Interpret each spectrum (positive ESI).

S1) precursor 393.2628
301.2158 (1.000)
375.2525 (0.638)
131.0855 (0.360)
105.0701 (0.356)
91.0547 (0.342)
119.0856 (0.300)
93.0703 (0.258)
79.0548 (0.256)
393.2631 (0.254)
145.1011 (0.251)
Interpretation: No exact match. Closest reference: alprostadil, CCCCCC(O)C=CC1C(O)CC(=O)C1CCCCCCC(=O)O ([M+H-H2O]+ 337.2373), shifted by +56.0262 (+C3H4O). That gives C23H37O5+. The link is tentative. CE 27.5.
Assigned peaks: 393.2631 = precursor; 375.2525 = C23H35O4+ loss of H2O; 301.2158 = C20H29O2+ loss of C3H8O3; 145.1011 = C11H13+; 131.0855 = C10H11+; 119.0856 = C9H11+; 105.0701 = C8H9+; 93.0703 = C7H9+; 91.0547 = C7H7+; 79.0548 = C6H7+

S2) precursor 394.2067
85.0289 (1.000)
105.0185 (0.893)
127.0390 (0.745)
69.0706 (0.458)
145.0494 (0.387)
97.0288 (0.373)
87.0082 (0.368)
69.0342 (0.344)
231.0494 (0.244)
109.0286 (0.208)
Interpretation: Likely formula C17H28O9 ([M+NH4]+, ion C17H32NO9+). (p = 0.98). CE 27.5.
Assigned peaks: 145.0494 = C6H9O4+; 127.0390 = C6H7O3+; 109.0286 = C6H5O2+; 105.0185 = C3H5O4+; 97.0288 = C5H5O2+; 87.0082 = C3H3O3+; 85.0289 = C4H5O2+; 69.0706 = C5H9+; 69.0342 = C4H5O+
Ranked candidates for C17H28O9 [M+NH4]+: 0.14 C=CCCCCCCOC1OC(COC(=O)CC(=O)O)C(O)C(O)C1O (in silico); 0.86 not listed

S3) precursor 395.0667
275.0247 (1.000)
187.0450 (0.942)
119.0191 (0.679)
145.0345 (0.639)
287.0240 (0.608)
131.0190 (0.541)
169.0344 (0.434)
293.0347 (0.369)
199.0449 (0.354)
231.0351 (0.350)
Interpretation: No confident match or formula. CE 27.5.

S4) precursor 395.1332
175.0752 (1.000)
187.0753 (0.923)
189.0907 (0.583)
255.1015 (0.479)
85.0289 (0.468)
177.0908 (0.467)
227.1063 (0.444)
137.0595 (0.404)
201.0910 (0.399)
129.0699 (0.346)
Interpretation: Ion formula C19H23O9+; adduct and structure open. (p = 0.99). CE 27.5.
Assigned peaks: 255.1015 = C16H15O3+; 227.1063 = C15H15O2+; 201.0910 = C13H13O2+; 189.0907 = C12H13O2+; 187.0753 = C12H11O2+; 177.0908 = C11H13O2+; 175.0752 = C11H11O2+; 137.0595 = C8H9O2+; 129.0699 = C10H9+; 85.0289 = C4H5O2+

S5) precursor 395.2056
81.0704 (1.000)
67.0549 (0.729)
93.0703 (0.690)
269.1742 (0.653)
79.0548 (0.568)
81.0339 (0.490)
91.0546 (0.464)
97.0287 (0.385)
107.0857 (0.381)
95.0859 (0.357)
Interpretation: Ion formula C21H31O7+; adduct and structure open. (p = 0.97). CE 27.5.
Assigned peaks: 269.1742 = C15H25O4+; 107.0857 = C8H11+; 97.0287 = C5H5O2+; 95.0859 = C7H11+; 93.0703 = C7H9+; 91.0546 = C7H7+; 81.0704 = C6H9+; 81.0339 = C5H5O+; 79.0548 = C6H7+; 67.0549 = C5H7+

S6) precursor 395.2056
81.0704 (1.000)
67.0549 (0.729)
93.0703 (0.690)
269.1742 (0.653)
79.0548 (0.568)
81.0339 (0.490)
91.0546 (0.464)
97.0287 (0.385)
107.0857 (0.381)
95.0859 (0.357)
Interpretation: Ion formula C21H31O7+; adduct and structure open. (p = 0.97). CE 27.5.
Assigned peaks: 269.1742 = C15H25O4+; 107.0857 = C8H11+; 97.0287 = C5H5O2+; 95.0859 = C7H11+; 93.0703 = C7H9+; 91.0546 = C7H7+; 81.0704 = C6H9+; 81.0339 = C5H5O+; 79.0548 = C6H7+; 67.0549 = C5H7+

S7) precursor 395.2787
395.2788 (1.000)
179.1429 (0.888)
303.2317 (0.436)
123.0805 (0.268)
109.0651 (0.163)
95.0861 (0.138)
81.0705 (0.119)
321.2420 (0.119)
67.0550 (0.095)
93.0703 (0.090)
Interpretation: The ion is best explained as C23H39O5+. CE 27.5.
Assigned peaks: 395.2788 = precursor; 321.2420 = C20H33O3+ loss of C3H6O2; 303.2317 = C20H31O2+ loss of C3H8O3; 179.1429 = C12H19O+; 123.0805 = C8H11O+; 109.0651 = C7H9O+; 95.0861 = C7H11+; 93.0703 = C7H9+; 81.0705 = C6H9+; 67.0550 = C5H7+

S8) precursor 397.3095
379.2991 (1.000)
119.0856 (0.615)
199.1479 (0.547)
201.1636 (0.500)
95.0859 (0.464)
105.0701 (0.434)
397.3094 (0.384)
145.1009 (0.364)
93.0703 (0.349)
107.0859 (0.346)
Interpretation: Ion formula C27H41O2+; adduct and structure open. (p = 0.99). CE 27.5.
Assigned peaks: 397.3094 = precursor; 379.2991 = C27H39O+ loss of H2O; 201.1636 = C15H21+; 199.1479 = C15H19+; 145.1009 = C11H13+; 119.0856 = C9H11+; 107.0859 = C8H11+; 105.0701 = C8H9+; 95.0859 = C7H11+; 93.0703 = C7H9+

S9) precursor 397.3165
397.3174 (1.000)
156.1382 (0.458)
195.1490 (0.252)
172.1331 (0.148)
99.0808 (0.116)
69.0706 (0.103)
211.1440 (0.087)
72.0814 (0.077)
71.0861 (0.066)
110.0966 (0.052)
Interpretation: Likely formula C21H40N4O3 ([M+H]+, ion C21H41N4O3+). (p = 0.83). CE 27.5.
Assigned peaks: 397.3174 = precursor; 211.1440 = C11H19N2O2+; 195.1490 = C11H19N2O+; 172.1331 = C9H18NO2+; 156.1382 = C9H18NO+; 110.0966 = C7H12N+; 99.0808 = C6H11O+; 72.0814 = C4H10N+; 71.0861 = C5H11+; 69.0706 = C5H9+

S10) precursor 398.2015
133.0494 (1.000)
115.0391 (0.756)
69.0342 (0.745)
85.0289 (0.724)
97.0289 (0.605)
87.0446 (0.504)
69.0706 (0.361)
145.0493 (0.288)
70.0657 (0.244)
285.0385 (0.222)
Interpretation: Ion formula C16H32NO10+; adduct and structure open. (p = 0.99). CE 27.5.
Assigned peaks: 145.0493 = C6H9O4+; 133.0494 = C5H9O4+; 115.0391 = C5H7O3+; 97.0289 = C5H5O2+; 87.0446 = C4H7O2+; 85.0289 = C4H5O2+; 69.0706 = C5H9+; 69.0342 = C4H5O+

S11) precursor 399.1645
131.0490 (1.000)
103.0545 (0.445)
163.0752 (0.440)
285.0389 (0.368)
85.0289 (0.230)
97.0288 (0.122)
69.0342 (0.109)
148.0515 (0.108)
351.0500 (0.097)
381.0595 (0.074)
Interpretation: Ion formula C19H27O9+; adduct and structure open. (p = 1.00). CE 27.5.
Assigned peaks: 163.0752 = C10H11O2+; 148.0515 = C9H8O2+•; 131.0490 = C9H7O+; 103.0545 = C8H7+; 97.0288 = C5H5O2+; 85.0289 = C4H5O2+; 69.0342 = C4H5O+

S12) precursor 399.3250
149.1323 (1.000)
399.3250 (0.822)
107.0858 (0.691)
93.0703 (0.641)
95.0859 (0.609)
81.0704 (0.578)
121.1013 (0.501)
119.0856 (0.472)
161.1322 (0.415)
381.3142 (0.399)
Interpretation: Ion formula C27H43O2+; adduct and structure open. (p = 0.98). CE 27.5.
Assigned peaks: 399.3250 = precursor; 161.1322 = C12H17+; 149.1323 = C11H17+; 121.1013 = C9H13+; 119.0856 = C9H11+; 107.0858 = C8H11+; 95.0859 = C7H11+; 93.0703 = C7H9+; 81.0704 = C6H9+

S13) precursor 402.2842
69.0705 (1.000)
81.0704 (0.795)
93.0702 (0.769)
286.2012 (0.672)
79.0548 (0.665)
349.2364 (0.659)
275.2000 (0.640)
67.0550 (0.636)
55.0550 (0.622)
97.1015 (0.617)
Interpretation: Ion formula C21H40NO6+; adduct and structure open. (p = 1.00). CE 27.5.
Assigned peaks: 286.2012 = C15H28NO4+; 275.2000 = C18H27O2+; 97.1015 = C7H13+; 93.0702 = C7H9+; 81.0704 = C6H9+; 79.0548 = C6H7+; 69.0705 = C5H9+; 67.0550 = C5H7+; 55.0550 = C4H7+

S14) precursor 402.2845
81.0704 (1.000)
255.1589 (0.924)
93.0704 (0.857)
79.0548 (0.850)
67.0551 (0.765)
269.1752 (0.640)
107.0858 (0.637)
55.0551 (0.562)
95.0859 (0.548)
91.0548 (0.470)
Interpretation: Likely formula C21H36O6 ([M+NH4]+, ion C21H40NO6+). (p = 0.99). CE 27.5.
Assigned peaks: 269.1752 = C15H25O4+; 255.1589 = C14H23O4+; 107.0858 = C8H11+; 95.0859 = C7H11+; 93.0704 = C7H9+; 91.0548 = C7H7+; 81.0704 = C6H9+; 79.0548 = C6H7+; 67.0551 = C5H7+; 55.0551 = C4H7+

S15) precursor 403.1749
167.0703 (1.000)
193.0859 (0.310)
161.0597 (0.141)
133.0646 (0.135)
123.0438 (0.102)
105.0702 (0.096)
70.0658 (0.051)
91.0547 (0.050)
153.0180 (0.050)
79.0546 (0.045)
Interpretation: Ion formula C22H27O7+; adduct and structure open. (p = 1.00). CE 27.5.
Assigned peaks: 193.0859 = C11H13O3+; 167.0703 = C9H11O3+; 161.0597 = C10H9O2+; 153.0180 = C7H5O4+; 133.0646 = C9H9O+; 123.0438 = C7H7O2+; 105.0702 = C8H9+; 91.0547 = C7H7+; 79.0546 = C6H7+
Ranked candidates for C22H28O8 [M+H-H2O]+: 0.18 COc1cc(CC(CO)Oc2c(OC)cc(C=CCO)cc2OC)cc(OC)c1O; 0.82 not listed

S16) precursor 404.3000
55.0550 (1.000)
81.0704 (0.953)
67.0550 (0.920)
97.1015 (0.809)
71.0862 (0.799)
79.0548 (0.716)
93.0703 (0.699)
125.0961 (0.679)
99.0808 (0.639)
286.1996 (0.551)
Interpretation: Ion formula C21H42NO6+; adduct and structure open. (p = 1.00). CE 27.5.
Assigned peaks: 125.0961 = C8H13O+; 99.0808 = C6H11O+; 97.1015 = C7H13+; 93.0703 = C7H9+; 81.0704 = C6H9+; 79.0548 = C6H7+; 71.0862 = C5H11+; 67.0550 = C5H7+; 55.0550 = C4H7+

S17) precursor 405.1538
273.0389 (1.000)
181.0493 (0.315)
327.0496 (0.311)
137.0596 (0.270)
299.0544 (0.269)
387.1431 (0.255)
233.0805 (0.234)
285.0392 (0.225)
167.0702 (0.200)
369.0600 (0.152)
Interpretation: Likely formula C21H24O8 ([M+H]+, ion C21H25O8+). (p = 0.97). CE 27.5.
Assigned peaks: 273.0389 = C14H9O6+; 233.0805 = C13H13O4+; 181.0493 = C9H9O4+; 167.0702 = C9H11O3+; 137.0596 = C8H9O2+

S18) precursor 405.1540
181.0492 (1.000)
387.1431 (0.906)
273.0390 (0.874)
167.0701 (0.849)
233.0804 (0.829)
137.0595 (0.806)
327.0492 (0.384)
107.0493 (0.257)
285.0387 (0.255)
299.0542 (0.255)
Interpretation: Likely formula C21H24O8 ([M+H]+, ion C21H25O8+). (p = 0.97). CE 27.5.
Assigned peaks: 387.1431 = C21H23O7+ loss of H2O; 273.0390 = C14H9O6+; 233.0804 = C13H13O4+; 181.0492 = C9H9O4+; 167.0701 = C9H11O3+; 137.0595 = C8H9O2+; 107.0493 = C7H7O+

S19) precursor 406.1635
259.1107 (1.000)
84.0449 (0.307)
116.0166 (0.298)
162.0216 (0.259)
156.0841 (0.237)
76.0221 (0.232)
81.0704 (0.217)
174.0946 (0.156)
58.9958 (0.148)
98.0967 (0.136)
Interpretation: Likely formula C16H27N3O7S ([M+H]+, ion C16H28N3O7S+). Likely class: Carboxylic acids and derivatives. (p = 0.93). CE 27.5.
Assigned peaks: 259.1107 = C11H19N2O3S+; 174.0946 = C8H16NOS+; 162.0216 = C5H8NO3S+; 156.0841 = C8H14NS+; 116.0166 = C4H6NOS+; 98.0967 = C6H12N+; 84.0449 = C4H6NO+; 81.0704 = C6H9+; 76.0221 = C2H6NS+; 58.9958 = C2H3S+
Ranked candidates for C16H27N3O7S [M+H]+: 0.30 CCCC(CC=O)SCC(NC(=O)CCC(N)C(=O)O)C(=O)NCC(=O)O; 0.70 not listed

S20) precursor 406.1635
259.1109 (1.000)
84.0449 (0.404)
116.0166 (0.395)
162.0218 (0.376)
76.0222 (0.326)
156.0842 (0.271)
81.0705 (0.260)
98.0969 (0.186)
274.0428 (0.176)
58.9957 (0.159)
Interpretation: Likely formula C16H27N3O7S ([M+H]+, ion C16H28N3O7S+). (p = 0.92). CE 27.5.
Assigned peaks: 259.1109 = C11H19N2O3S+; 162.0218 = C5H8NO3S+; 156.0842 = C8H14NS+; 116.0166 = C4H6NOS+; 98.0969 = C6H12N+; 84.0449 = C4H6NO+; 81.0705 = C6H9+; 76.0222 = C2H6NS+; 58.9957 = C2H3S+
Ranked candidates for C16H27N3O7S [M+H]+: 0.30 CCCC(CC=O)SCC(NC(=O)CCC(N)C(=O)O)C(=O)NCC(=O)O; 0.70 not listed

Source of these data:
Source given for the study: Bombax ceiba
Mass spectrometer: Q Exactive
Title: Reference metabolome of Bombax ceiba, several tissues, redundant spectra removed
